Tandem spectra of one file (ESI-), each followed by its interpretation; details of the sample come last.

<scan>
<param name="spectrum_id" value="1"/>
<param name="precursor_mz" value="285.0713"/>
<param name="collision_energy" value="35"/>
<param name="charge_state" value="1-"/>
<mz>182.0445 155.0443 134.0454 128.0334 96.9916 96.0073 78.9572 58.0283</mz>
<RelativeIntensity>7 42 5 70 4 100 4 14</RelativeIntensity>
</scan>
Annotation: Ion formula C11H13N2O7-; adduct and structure open. Class: Carboxylic acids and derivatives. Confidence 1.00. Elutes at 601 s.
Assigned peaks: 182.0445 C8H8NO4-; 134.0454 C4H8NO4-

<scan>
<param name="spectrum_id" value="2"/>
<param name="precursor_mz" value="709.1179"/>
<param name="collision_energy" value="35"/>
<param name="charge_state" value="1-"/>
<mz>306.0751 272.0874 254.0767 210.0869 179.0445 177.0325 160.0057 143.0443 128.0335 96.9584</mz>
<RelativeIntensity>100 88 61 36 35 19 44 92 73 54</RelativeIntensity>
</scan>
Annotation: Level 4: C39H21ClF2N6O4 | [M-H]-. Elutes at 617 s.
Assigned peaks: 160.0057 C5H3FNO4-

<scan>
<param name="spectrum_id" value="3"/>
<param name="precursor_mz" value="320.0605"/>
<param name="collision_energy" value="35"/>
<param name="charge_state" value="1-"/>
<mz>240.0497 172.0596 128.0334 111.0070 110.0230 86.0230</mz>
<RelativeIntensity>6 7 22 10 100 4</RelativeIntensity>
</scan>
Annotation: Ion C11H14NO10-, likely [M-H]- of C11H15NO10; structure open. Class: Carboxylic acids and derivatives. Confidence 1.00. Elutes at 744 s.
Assigned peaks: 240.0497 C10H10NO6- (CH4O4 lost)
Possible structures for C11H15NO10 [M-H]- (probability): 0.47 O=C(O)CCC(NC(=O)CC(O)(CC(=O)O)C(=O)O)C(=O)O; 0.30 O=C(O)CCC(NC(=O)C(O)(CC(=O)O)CC(=O)O)C(=O)O; 0.23 not listed

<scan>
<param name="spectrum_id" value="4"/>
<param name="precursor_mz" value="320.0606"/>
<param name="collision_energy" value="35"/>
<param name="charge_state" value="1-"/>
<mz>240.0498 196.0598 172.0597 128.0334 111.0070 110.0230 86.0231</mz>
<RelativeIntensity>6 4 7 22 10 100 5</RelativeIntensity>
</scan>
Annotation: Ion C11H14NO10-, likely [M-H]- of C11H15NO10; structure open. Class: Carboxylic acids and derivatives. Confidence 1.00. Elutes at 769 s.
Assigned peaks: 240.0498 C10H10NO6- (CH4O4 lost)
Possible structures for C11H15NO10 [M-H]- (probability): 0.47 O=C(O)CCC(NC(=O)CC(O)(CC(=O)O)C(=O)O)C(=O)O; 0.30 O=C(O)CCC(NC(=O)C(O)(CC(=O)O)CC(=O)O)C(=O)O; 0.23 not listed

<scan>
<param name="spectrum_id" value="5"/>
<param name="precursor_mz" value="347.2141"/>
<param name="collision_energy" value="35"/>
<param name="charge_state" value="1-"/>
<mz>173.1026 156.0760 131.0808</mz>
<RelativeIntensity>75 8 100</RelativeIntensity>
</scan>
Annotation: Ion formula C12H27N8O4-; adduct and structure open. Class: Carboxylic acids and derivatives. Confidence 1.00. Elutes at 783 s.

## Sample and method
Sample origin: Mus musculus
Instrument: Thermo Q Exactive Orbitrap
This injection: treatment: 13C-glucose infusion of dam for 3 hours; genotype: wild type dam; material: fetal brain; health: normal pregnancy (euglycemic); time: embryonic day 10; chromatography: HILIC; SeQuant ZIC-HILIC (150 x 2.1mm,5um)
Project: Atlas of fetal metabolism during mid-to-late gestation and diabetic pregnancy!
